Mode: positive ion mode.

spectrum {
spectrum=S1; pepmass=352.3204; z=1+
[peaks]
335.2938 : 100.0 (C22H39O2+)
95.0855 : 35.9 (C7H11+)
109.1011 : 34.9 (C8H13+)
123.1166 : 26.9 (C9H15+)
352.3202 : 24.4 (C22H42NO2+ precursor)
142.1588 : 21.9 (C9H20N+)
317.2834 : 18.5 (C22H37O+)
137.1322 : 11.5 (C10H17+)
127.1115 : 10.7 (C8H15O+)
97.1011 : 7.6 (C7H13+)
209.1895 : 7.1 (C14H25O+)
121.1010 : 6.2 (C9H13+)
175.1479 : 5.9 (C13H19+)
135.1166 : 5.6 (C10H15+)
299.2728 : 5.5 (C22H35+)
193.1585 : 5.4 (C13H21O+)
151.1479 : 5.4 (C11H19+)
210.1846 : 5.0 (C13H24NO+)
}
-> Ion formula C22H42NO2+; adduct and structure open. RT = 1365 s

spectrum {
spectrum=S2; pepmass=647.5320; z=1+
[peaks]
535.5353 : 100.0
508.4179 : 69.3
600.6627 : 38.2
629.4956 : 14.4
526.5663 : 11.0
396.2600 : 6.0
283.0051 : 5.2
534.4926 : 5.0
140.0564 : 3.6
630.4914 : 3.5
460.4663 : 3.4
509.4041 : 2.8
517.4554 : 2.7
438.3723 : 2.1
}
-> No annotation. RT = 1120 s

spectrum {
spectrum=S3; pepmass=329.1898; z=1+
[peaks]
105.0334 : 100.0 (C7H5O+)
131.0853 : 67.8 (C10H11+)
91.0542 : 65.5 (C7H7+)
129.0696 : 48.2 (C10H9+)
107.0491 : 24.5 (C7H7O+)
209.0956 : 22.7 (C15H13O+)
117.0697 : 21.8 (C9H9+)
145.1010 : 17.6 (C11H13+)
207.1164 : 10.4 (C16H15+)
105.0696 : 9.8 (C8H9+)
167.0852 : 9.8 (C13H11+)
193.1009 : 7.9 (C15H13+)
143.0852 : 7.0 (C11H11+)
155.0852 : 6.0 (C12H11+)
251.1427 : 5.2 (C18H19O+)
133.0645 : 5.1 (C9H9O+)
233.1320 : 4.6 (C18H17+)
181.1009 : 4.6 (C14H13+)
}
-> Ion C24H25O+, likely [M+H]+ of C24H24O; structure open. RT = 1315 s

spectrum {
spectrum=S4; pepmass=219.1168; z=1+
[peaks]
219.1165 : 100.0 (C17H15+ precursor)
91.0542 : 18.2 (C7H7+)
191.0853 : 3.0 (C15H11+)
178.0773 : 2.7 (C14H10+•)
204.0931 : 2.2 (C16H12+•)
141.0695 : 1.7 (C11H9+)
149.0592 : 0.9
}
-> Tentative composition C17H15+. RT = 1060 s

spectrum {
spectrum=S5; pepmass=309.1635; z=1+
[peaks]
309.1674 : 100.0
231.1167 : 79.7 (C18H15+)
205.1010 : 76.2 (C16H13+)
91.0543 : 67.8 (C7H7+)
218.1088 : 54.4 (C17H14+•)
105.0335 : 47.8
105.0699 : 28.1 (C8H9+)
153.0698 : 27.2 (C12H9+)
167.0854 : 25.5 (C13H11+)
217.1011 : 14.7 (C17H13+)
117.0699 : 13.2 (C9H9+)
191.0853 : 7.0 (C15H11+)
129.0698 : 5.1 (C10H9+)
193.1009 : 5.0 (C15H13+)
253.0518 : 4.2
109.1012 : 4.2 (C8H13+)
231.0810 : 3.6
123.1170 : 3.0
}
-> Ion formula C24H21+; adduct and structure open. RT = 1186 s

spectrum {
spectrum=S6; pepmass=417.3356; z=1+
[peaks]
381.3148 : 100.0 (C27H41O+)
417.3353 : 63.8 (C27H45O3+ precursor)
269.1897 : 35.0
177.1272 : 34.2 (C12H17O+)
97.0647 : 33.3 (C6H9O+)
399.3254 : 20.0 (C27H43O2+)
91.0542 : 17.7 (C7H7+)
105.0334 : 11.1 (C7H5O+)
193.1009 : 11.0 (C15H13+)
325.2519 : 11.0
109.1011 : 9.3 (C8H13+)
255.1741 : 8.5
363.3043 : 8.4 (C27H39+)
271.2053 : 8.2 (C19H27O+)
205.1950 : 7.9 (C15H25+)
95.0854 : 7.8 (C7H11+)
109.0647 : 7.6 (C7H9O+)
219.1167 : 6.7
}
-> Ion formula C27H45O3+; adduct and structure open. Class: Steroids and steroid derivatives. RT = 1022 s

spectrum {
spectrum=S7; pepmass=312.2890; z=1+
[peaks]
294.2780 : 100.0 (C19H36NO+)
280.2519 : 33.5
295.2076 : 6.1
234.2533 : 5.6
252.2097 : 4.0
233.1591 : 3.4
281.0019 : 2.6
262.3206 : 2.4
282.2874 : 2.3
105.0509 : 2.2
123.1224 : 2.0
}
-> Ion formula C19H38NO2+; adduct and structure open. RT = 1412 s

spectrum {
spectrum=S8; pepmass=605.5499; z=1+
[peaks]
605.5488 : 100.0 (C39H73O4+ precursor)
95.0854 : 34.9 (C7H11+)
109.1010 : 28.6 (C8H13+)
97.1011 : 20.9 (C7H13+)
265.2519 : 17.6 (C18H33O+)
121.1009 : 16.8 (C9H13+)
123.1165 : 16.1 (C9H15+)
135.1166 : 14.8 (C10H15+)
111.1167 : 14.4 (C8H15+)
184.0730 : 11.3 (C9H12O4+•)
149.1320 : 7.2 (C11H17+)
267.2673 : 7.0 (C18H35O+)
137.1321 : 6.9 (C10H17+)
247.2415 : 6.4 (C18H31+)
107.0854 : 4.7 (C8H11+)
93.0698 : 4.0 (C7H9+)
151.1475 : 4.0 (C11H19+)
165.1633 : 3.8 (C12H21+)
}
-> The ion is best explained as C39H73O4+. RT = 1141 s

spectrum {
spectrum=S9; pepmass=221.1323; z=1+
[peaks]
105.0698 : 100.0 (C8H9+)
129.0697 : 66.0 (C10H9+)
91.0542 : 53.8 (C7H7+)
221.1321 : 47.5 (C17H17+ precursor)
143.0853 : 47.2 (C11H11+)
193.1010 : 6.7 (C15H13+)
179.0853 : 6.7 (C14H11+)
115.0542 : 2.5
192.0927 : 2.4
128.0618 : 2.2
}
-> Ion formula C17H17+; adduct and structure open. RT = 1255 s

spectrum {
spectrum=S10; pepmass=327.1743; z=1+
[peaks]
207.1162 : 100.0 (C16H15+)
105.0333 : 51.7 (C7H5O+)
327.1731 : 48.3 (C24H23O+ precursor)
129.0695 : 31.8 (C10H9+)
105.0697 : 26.7 (C8H9+)
91.0541 : 13.0 (C7H7+)
231.1164 : 9.9 (C18H15+)
205.1003 : 9.4 (C16H13+)
249.1269 : 7.7 (C18H17O+)
221.0957 : 5.8 (C16H13O+)
209.0953 : 5.5 (C15H13O+)
107.0489 : 4.5 (C7H7O+)
131.0854 : 3.7
117.0698 : 3.5
223.1112 : 2.9
309.1627 : 2.9
181.1022 : 2.7
145.0649 : 2.6
}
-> Ion formula C24H23O+; adduct and structure open. RT = 1139 s

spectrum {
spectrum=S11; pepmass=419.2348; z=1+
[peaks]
307.1086 : 100.0 (C16H20O4P+)
363.1710 : 94.5 (C20H28O4P+)
251.0463 : 32.2 (C12H12O4P+)
401.3015 : 7.6
105.0332 : 7.2 (C7H5O+)
117.0698 : 6.7 (C9H9+)
105.0696 : 4.9 (C8H9+)
109.1011 : 4.6 (C8H13+)
331.2956 : 3.8
123.0801 : 3.7
91.0543 : 2.7
123.1160 : 2.6
98.0966 : 2.6
149.0211 : 2.2
}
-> Ion C24H36O4P+, likely [M+H]+ of C24H35O4P; structure open. Class: Organic phosphoric acids and derivatives. RT = 1180 s.
Possible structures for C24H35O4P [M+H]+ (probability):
CC(C)(C)c1ccc(OP(=O)(O)Oc2ccccc2C(C)(C)C)c(C(C)(C)C)c1, p=0.20
CC(C)(C)c1ccc(OP(=O)(O)Oc2ccc(C(C)(C)C)cc2C(C)(C)C)cc1 (in silico), p=0.05
none of these, p=0.75

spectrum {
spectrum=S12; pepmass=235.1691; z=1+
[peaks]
235.1687 : 100.0 (C15H23O2+ precursor)
165.0908 : 30.8 (C10H13O2+)
151.0751 : 24.7 (C9H11O2+)
179.1064 : 21.0 (C11H15O2+)
137.0595 : 11.5 (C8H9O2+)
97.1011 : 10.6 (C7H13+)
217.1582 : 10.6 (C15H21O+)
193.1221 : 10.0 (C12H17O2+)
161.0958 : 8.8 (C11H13O+)
105.0334 : 8.4 (C7H5O+)
123.0439 : 8.2 (C7H7O2+)
207.1740 : 8.0 (C14H23O+)
175.1114 : 5.9 (C12H15O+)
109.1010 : 4.7 (C8H13+)
189.1635 : 4.5 (C14H21+)
147.0802 : 4.0 (C10H11O+)
95.0854 : 3.9 (C7H11+)
91.0542 : 3.8 (C7H7+)
}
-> Ion formula C15H23O2+; adduct and structure open. RT = 964 s

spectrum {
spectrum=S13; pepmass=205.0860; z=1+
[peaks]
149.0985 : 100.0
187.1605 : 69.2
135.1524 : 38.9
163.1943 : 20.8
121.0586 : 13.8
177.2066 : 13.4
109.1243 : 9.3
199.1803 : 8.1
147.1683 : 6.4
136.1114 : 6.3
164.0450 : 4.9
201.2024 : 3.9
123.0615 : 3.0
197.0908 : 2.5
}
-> No annotation. RT = 1397 s

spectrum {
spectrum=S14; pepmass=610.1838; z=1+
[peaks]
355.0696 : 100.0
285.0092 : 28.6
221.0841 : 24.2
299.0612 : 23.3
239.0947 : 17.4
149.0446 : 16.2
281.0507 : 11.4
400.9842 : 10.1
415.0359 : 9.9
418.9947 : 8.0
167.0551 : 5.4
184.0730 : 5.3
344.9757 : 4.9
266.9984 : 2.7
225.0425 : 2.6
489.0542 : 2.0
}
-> Unknown. RT = 1385 s

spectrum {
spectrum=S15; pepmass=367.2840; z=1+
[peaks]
367.2838 : 100.0 (C22H39O4+ precursor)
95.0855 : 15.9 (C7H11+)
121.1011 : 11.5 (C9H13+)
97.1011 : 10.8 (C7H13+)
135.1167 : 10.7 (C10H15+)
109.1011 : 10.5 (C8H13+)
265.2520 : 8.2 (C18H33O+)
149.1324 : 6.2 (C11H17+)
111.1168 : 5.7 (C8H15+)
247.2417 : 4.2 (C18H31+)
123.1167 : 4.1 (C9H15+)
107.0854 : 3.7 (C8H11+)
93.0698 : 3.2 (C7H9+)
163.1480 : 2.2 (C12H19+)
165.1635 : 1.9 (C12H21+)
137.1320 : 1.8 (C10H17+)
151.1480 : 1.7 (C11H19+)
153.1272 : 1.6 (C10H17O+)
}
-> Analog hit: MG 18:1 | [M+H-H2O]+ | delta +27.9949 | +CO. Ion formula C22H39O4+. Treat the relationship as a lead only. RT = 1356 s

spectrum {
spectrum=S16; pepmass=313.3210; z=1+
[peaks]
313.3209 : 100.0 (C19H41N2O+ precursor)
142.1588 : 37.8 (C9H20N+)
172.1692 : 36.4 (C10H22NO+)
191.1063 : 6.6
105.0334 : 5.1
149.0594 : 2.6
193.1009 : 2.0
91.0542 : 1.9 (C7H7+)
135.0801 : 1.4
217.1006 : 1.2
295.1481 : 1.2
130.1588 : 1.1
184.1691 : 1.0
209.0962 : 1.0
201.1956 : 0.8
107.0492 : 0.8
}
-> Ion C19H41N2O+, likely [M+H]+ of C19H40N2O; structure open. Class: Carboxylic acids and derivatives. RT = 985 s.
Possible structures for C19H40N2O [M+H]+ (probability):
CCCCCCCCNCCC(=O)NCCCCCCCC (in silico), p=0.10
none of these, p=0.90

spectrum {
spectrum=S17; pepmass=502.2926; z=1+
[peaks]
459.2473 : 100.0 (C21H41NaO7P+)
339.2888 : 15.4
441.2372 : 13.7 (C21H39NaO6P+)
120.9659 : 6.3
502.2874 : 5.1 (C23H46NNaO7P+ precursor)
164.0080 : 4.1 (C2H8NNaO4P+)
195.0024 : 2.9 (C3H9NaO6P+)
145.9975 : 2.5 (C2H6NNaO3P+)
379.2812 : 2.0 (C21H40NaO4+)
}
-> Lipid LPE 18:1 (C23H46NO7P, [M+Na]+), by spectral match. Double-bond position and branching are not determined. Compound class: lysophosphatidylethanolamine. RT = 1348 s

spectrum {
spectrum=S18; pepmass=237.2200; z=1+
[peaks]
237.2207 : 100.0 (C16H29O+ precursor)
219.2105 : 23.4 (C16H27+)
117.0699 : 18.8
105.0335 : 11.9
135.1167 : 5.5 (C10H15+)
149.1324 : 5.5 (C11H17+)
109.1011 : 4.6 (C8H13+)
95.0856 : 4.5 (C7H11+)
123.1167 : 4.3 (C9H15+)
97.1012 : 4.2 (C7H13+)
121.1011 : 4.1 (C9H13+)
163.1479 : 3.8 (C12H19+)
137.1323 : 3.1 (C10H17+)
111.1168 : 2.2 (C8H15+)
177.1636 : 1.8 (C13H21+)
125.0960 : 1.5 (C8H13O+)
111.0804 : 1.4 (C7H11O+)
97.0648 : 1.4 (C6H9O+)
}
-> Ion formula C16H29O+; adduct and structure open. RT = 1377 s

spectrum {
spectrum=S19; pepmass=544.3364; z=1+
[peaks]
146.9815 : 100.0 (C2H5NaO4P+)
485.2632 : 79.0 (C23H43NaO7P+)
339.2888 : 53.5
544.3372 : 15.2 (C26H52NNaO7P+ precursor)
361.2706 : 5.1 (C21H38NaO3+)
104.1068 : 2.5
}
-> Ion C26H52NNaO7P+, likely [M+Na]+ of C26H52NO7P; structure open. Class: Glycerophospholipids. RT = 1266 s

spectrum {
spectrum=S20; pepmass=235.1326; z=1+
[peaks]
105.0334 : 100.0 (C7H5O+)
115.0752 : 32.0 (C6H11O2+)
179.1066 : 30.3 (C11H15O2+)
207.0796 : 28.6
118.1225 : 26.2
165.0905 : 23.1 (C10H13O2+)
91.0541 : 22.2 (C7H7+)
151.0751 : 17.4 (C9H11O2+)
109.1010 : 16.6 (C8H13+)
95.0854 : 13.9 (C7H11+)
217.1013 : 12.1
123.1165 : 12.1 (C9H15+)
97.0645 : 11.2 (C6H9O+)
217.1955 : 9.7
217.1581 : 9.6
135.0798 : 8.9 (C9H11O+)
157.0644 : 8.8 (C11H9O+)
193.1220 : 8.1 (C12H17O2+)
}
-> Ion C14H19O3+, likely [M+H]+ of C14H18O3; structure open. RT = 1359 s.
Possible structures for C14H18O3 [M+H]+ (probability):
O=C(O)C(O)(c1ccccc1)C1CCCCC1, p=0.11
none of these, p=0.89

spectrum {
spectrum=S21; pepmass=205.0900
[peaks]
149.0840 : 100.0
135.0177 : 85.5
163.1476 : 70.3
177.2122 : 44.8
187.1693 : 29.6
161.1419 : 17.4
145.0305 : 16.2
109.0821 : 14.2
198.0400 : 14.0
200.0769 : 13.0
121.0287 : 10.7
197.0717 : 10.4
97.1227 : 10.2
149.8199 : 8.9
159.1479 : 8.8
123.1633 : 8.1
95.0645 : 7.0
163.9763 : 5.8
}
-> No confident match or formula. RT = 1140 s

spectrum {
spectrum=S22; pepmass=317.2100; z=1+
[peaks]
317.2109 : 100.0 (C20H29O3+ precursor)
191.1064 : 24.8 (C12H15O2+)
135.0802 : 14.0 (C9H11O+)
163.0751 : 3.4 (C10H11O2+)
149.0595 : 2.7 (C9H9O2+)
149.0959 : 2.4 (C10H13O+)
233.1168 : 2.2 (C14H17O3+)
91.0542 : 2.2 (C7H7+)
177.0907 : 2.0 (C11H13O2+)
289.2155 : 1.7 (C19H29O2+)
175.1114 : 1.7 (C12H15O+)
289.1793 : 1.4 (C18H25O3+)
187.1115 : 1.4 (C13H15O+)
173.0957 : 1.4 (C12H13O+)
215.1428 : 1.3 (C15H19O+)
261.1272 : 1.3
215.1060 : 1.3 (C14H15O2+)
261.1844 : 1.1 (C17H25O2+)
}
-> Ion formula C20H29O3+; adduct and structure open. RT = 1304 s

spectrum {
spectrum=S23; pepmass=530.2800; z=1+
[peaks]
164.0081 : 100.0 (C2H8NNaO4P+)
487.2430 : 83.6 (C22H41NaO8P+)
120.9660 : 71.0
367.2837 : 67.4
389.2661 : 46.6 (C22H38NaO4+)
441.2374 : 36.1
530.2872 : 18.9 (C24H46NNaO8P+ precursor)
145.9975 : 4.7 (C2H6NNaO3P+)
222.9974 : 4.2 (C4H9NaO7P+)
133.1010 : 2.4
484.2804 : 2.4
}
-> Ion C24H46NNaO8P+, likely [M+Na]+ of C24H46NO8P; structure open. Class: Glycerophospholipids. RT = 1344 s.
Possible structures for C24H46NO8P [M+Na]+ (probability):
CCCCCCCCC=CCCCCCCCC(=O)OCC(COP(=O)(O)OCCN)OC=O (in silico), p=0.07
CCCCCCCCC=CCCCCCCCC(=O)OC(COC=O)COP(=O)(O)OCCN (in silico), p=0.05
none of these, p=0.88

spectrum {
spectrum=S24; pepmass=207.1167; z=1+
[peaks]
207.1165 : 100.0 (C16H15+ precursor)
129.0697 : 71.2 (C10H9+)
91.0542 : 28.0 (C7H7+)
179.0853 : 6.4 (C14H11+)
178.0776 : 5.6
}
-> Ion formula C16H15+; adduct and structure open. RT = 1131 s

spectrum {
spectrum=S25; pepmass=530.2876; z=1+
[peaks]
103.0390 : 100.0 (C4H7O3+)
157.0494 : 40.1 (C7H9O4+)
119.0854 : 29.3 (C9H11+)
91.0542 : 22.7 (C7H7+)
389.2690 : 19.7 (C24H37O4+)
133.1011 : 18.2 (C10H13+)
95.0855 : 17.8 (C7H11+)
105.0698 : 17.4 (C8H9+)
203.1794 : 16.9 (C15H23+)
93.0700 : 16.2 (C7H9+)
121.1011 : 13.0 (C9H13+)
131.0853 : 11.3 (C10H11+)
330.2784 : 11.2 (C22H36NO+)
117.0701 : 9.7 (C9H9+)
107.0856 : 9.4 (C8H11+)
109.1011 : 9.1 (C8H13+)
135.1167 : 7.8 (C10H15+)
147.1165 : 7.5 (C11H15+)
}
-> Ion C26H45NO8P+, likely [M+H]+ of C26H44NO8P; structure open. Class: Glycerophospholipids. RT = 1168 s.
Possible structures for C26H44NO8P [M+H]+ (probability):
CCCCCC=CCC=CCC=CCC=CCCCC(=O)OCC(COP(=O)(O)OCCN)OC=O (in silico), p=0.07
CCCCCC=CCC=CCC=CCC=CCCCC(=O)OC(COC=O)COP(=O)(O)OCCN (in silico), p=0.06
none of these, p=0.87

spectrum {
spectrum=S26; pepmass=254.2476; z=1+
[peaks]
254.2475 : 100.0 (C16H32NO+ precursor)
224.2371 : 11.9 (C15H30N+)
236.2370 : 11.0 (C16H30N+)
95.0855 : 3.1 (C7H11+)
195.1855 : 2.9
121.1011 : 2.2 (C9H13+)
109.1011 : 2.1 (C8H13+)
93.0699 : 1.8 (C7H9+)
97.1012 : 1.6 (C7H13+)
135.1168 : 1.4 (C10H15+)
107.0855 : 1.1 (C8H11+)
123.1167 : 0.9 (C9H15+)
237.2206 : 0.7 (C16H29O+)
111.1169 : 0.7 (C8H15+)
142.1591 : 0.7 (C9H20N+)
125.0595 : 0.6
141.0908 : 0.6
96.0808 : 0.5 (C6H10N+)
}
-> Ion formula C16H32NO+; adduct and structure open. RT = 1030 s

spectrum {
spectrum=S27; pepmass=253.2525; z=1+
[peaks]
253.2522 : 100.0 (C17H33O+ precursor)
95.0855 : 11.7 (C7H11+)
109.1011 : 9.5 (C8H13+)
123.1166 : 6.9 (C9H15+)
97.1011 : 4.6 (C7H13+)
137.1324 : 3.9 (C10H17+)
235.2049 : 3.8
133.0646 : 3.2
111.1168 : 2.7 (C8H15+)
151.1479 : 2.6 (C11H19+)
105.0334 : 2.4
99.0805 : 2.1 (C6H11O+)
235.2410 : 2.0 (C17H31+)
207.2105 : 1.9 (C15H27+)
165.1634 : 1.5 (C12H21+)
113.0960 : 1.2 (C7H13O+)
137.0962 : 1.1
155.1431 : 1.1 (C10H19O+)
}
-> Ion formula C17H33O+; adduct and structure open. RT = 1170 s

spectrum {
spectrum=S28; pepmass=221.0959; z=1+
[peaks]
221.0957 : 100.0 (C16H13O+ precursor)
193.1008 : 11.7 (C15H13+)
115.0541 : 2.8 (C9H7+)
178.0775 : 2.6 (C14H10+•)
203.0849 : 2.2 (C16H11+)
91.0541 : 1.6 (C7H7+)
203.1426 : 1.4
105.0334 : 1.3 (C7H5O+)
165.0907 : 1.2
143.0853 : 1.2
143.0487 : 1.1 (C10H7O+)
151.0751 : 1.1
147.0802 : 1.0
128.0616 : 0.9
175.1113 : 0.8
}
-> Ion formula C16H13O+; adduct and structure open. RT = 973 s

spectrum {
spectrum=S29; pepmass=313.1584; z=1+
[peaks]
105.0334 : 100.0 (C7H5O+)
91.0542 : 29.7 (C7H7+)
209.0958 : 29.3 (C15H13O+)
313.1582 : 28.6 (C23H21O+ precursor)
193.1009 : 19.4 (C15H13+)
284.2946 : 16.6
217.1009 : 12.8 (C17H13+)
295.1475 : 9.4 (C23H19+)
107.0491 : 7.3 (C7H7O+)
235.1113 : 6.9 (C17H15O+)
133.0646 : 6.4 (C9H9O+)
285.2980 : 6.4
207.1163 : 5.4 (C16H15+)
129.0697 : 4.6 (C10H9+)
222.1036 : 4.0
117.0697 : 3.5
295.1114 : 3.4
131.0489 : 2.2
}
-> Ion formula C23H21O+; adduct and structure open. RT = 1258 s

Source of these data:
Organism: Homo sapiens
Mass spectrometer: LTQ Orbitrap Velos
Time: 0 h
Treatment: icMERS-CoV infection
Extract: MPLEx chloroform/methanol, lipid phase
Method: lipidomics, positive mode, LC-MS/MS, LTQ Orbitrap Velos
Material: primary human airway epithelial cells
Project: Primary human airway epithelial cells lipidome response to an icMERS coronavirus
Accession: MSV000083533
